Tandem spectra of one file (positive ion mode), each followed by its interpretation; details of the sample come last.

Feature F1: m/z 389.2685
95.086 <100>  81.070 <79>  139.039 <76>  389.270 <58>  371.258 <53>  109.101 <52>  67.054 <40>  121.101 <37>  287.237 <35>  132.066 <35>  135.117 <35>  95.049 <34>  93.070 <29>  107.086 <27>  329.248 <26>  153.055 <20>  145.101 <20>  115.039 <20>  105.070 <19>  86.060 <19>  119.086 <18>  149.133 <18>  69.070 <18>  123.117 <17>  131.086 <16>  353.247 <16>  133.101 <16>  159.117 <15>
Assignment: Assigned ions: 139.039 C7H7O3+, 95.086 C7H11+, 81.070 C6H9+. Composition C24H37O4+; not identified further. Confidence 0.98. RT 6.1 min.

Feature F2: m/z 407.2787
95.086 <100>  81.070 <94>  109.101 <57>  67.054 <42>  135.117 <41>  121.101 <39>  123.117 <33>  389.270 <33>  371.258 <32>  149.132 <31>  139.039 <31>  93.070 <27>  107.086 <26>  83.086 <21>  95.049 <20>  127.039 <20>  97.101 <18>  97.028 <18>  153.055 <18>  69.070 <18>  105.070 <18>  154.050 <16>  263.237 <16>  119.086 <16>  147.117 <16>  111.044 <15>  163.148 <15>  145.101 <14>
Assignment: Assigned ions: 135.117 C10H15+, 121.101 C9H13+, 109.101 C8H13+, 95.086 C7H11+, 81.070 C6H9+, 67.054 C5H7+. Ion formula probably C24H39O5+. Confidence 0.78. RT 6.1 min.

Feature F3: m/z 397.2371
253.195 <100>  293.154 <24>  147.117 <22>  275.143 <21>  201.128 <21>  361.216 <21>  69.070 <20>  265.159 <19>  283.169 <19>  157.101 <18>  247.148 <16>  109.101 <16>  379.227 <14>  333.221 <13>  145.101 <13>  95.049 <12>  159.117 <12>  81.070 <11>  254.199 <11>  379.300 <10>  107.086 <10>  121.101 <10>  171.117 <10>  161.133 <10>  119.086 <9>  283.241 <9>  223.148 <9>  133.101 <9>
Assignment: Peaks explained: 293.154 C20H21O2+, 253.195 C19H25+, 201.128 C14H17O+, 147.117 C11H15+. Composition C25H33O4+; not identified further. Confidence 0.99. RT 6.1 min.

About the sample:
Source: Alternaria
Mass spectrometer: Q Exactive
Time: 3 weeks
Method: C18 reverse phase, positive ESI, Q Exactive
Extract: ethyl acetate
Material: fungal culture extract
Project: Chemical and Genetic Fungal Diversity
Tags: LCMS, ALTERNARIA
